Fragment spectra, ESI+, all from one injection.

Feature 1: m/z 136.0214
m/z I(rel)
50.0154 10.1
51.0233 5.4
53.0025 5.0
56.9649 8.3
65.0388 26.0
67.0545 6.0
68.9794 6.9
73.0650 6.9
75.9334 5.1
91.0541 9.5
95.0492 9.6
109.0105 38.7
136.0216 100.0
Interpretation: Ion formula C7H6NS+; adduct and structure open. RT 8.6 min.
Peak formulas, by exact mass: 50.0154: C4H2+• | 51.0233: C4H3+ (C3H3NS lost) | 65.0388: C5H5+ (C2HNS lost) | 68.9794: C3HS+ (C4H5N lost) | 109.0105: C6H5S+ (HCN lost) | 136.0216: precursor

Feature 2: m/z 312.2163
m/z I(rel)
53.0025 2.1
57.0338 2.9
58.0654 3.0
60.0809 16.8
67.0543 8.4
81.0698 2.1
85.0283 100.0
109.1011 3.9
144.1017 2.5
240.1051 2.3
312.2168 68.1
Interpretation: Ion formula C17H30NO4+; adduct and structure open. RT 8.6 min.
Peak formulas, by exact mass: 60.0809: C3H10N+ | 67.0543: C5H7+ | 85.0283: C4H5O2+ | 312.2168: precursor

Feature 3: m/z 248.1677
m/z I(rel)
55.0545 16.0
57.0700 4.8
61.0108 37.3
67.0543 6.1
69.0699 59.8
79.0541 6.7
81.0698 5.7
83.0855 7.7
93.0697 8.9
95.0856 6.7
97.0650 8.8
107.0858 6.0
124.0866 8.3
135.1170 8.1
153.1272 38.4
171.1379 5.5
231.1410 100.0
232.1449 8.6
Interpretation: Ion formula C12H26NO2S+; adduct and structure open. RT 8.7 min.
Peak formulas, by exact mass: 55.0545: C4H7+ | 57.0700: C4H9+ | 61.0108: C2H5S+ | 67.0543: C5H7+ | 69.0699: C5H9+ | 79.0541: C6H7+ | 81.0698: C6H9+ | 83.0855: C6H11+ | 93.0697: C7H9+ | 95.0856: C7H11+ | 97.0650: C6H9O+ | 107.0858: C8H11+ | 135.1170: C10H15+ | 153.1272: C10H17O+ (C2H9NOS lost) | 171.1379: C10H19O2+ (C2H7NS lost) | 231.1410: C12H23O2S+ (NH3 lost)

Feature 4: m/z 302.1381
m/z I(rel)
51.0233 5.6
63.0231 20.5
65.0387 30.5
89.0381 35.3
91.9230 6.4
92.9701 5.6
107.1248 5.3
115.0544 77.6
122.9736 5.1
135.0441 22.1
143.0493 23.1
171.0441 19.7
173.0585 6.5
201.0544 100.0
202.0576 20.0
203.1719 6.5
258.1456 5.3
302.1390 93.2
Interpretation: Ion formula C17H20NO4+; adduct and structure open. RT 8.5 min.
Peak formulas, by exact mass: 51.0233: C4H3+ | 63.0231: C5H3+ | 65.0387: C5H5+ | 89.0381: C7H5+ | 115.0544: C9H7+ | 135.0441: C8H7O2+ | 143.0493: C10H7O+ | 171.0441: C11H7O2+ | 201.0544: C12H9O3+ | 302.1390: precursor

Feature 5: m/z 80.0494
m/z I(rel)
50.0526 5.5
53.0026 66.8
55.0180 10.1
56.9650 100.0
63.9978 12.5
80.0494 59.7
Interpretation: No annotation. RT 8.9 min.

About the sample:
Source: Homo sapiens
Instrument: Q Exactive
Sample: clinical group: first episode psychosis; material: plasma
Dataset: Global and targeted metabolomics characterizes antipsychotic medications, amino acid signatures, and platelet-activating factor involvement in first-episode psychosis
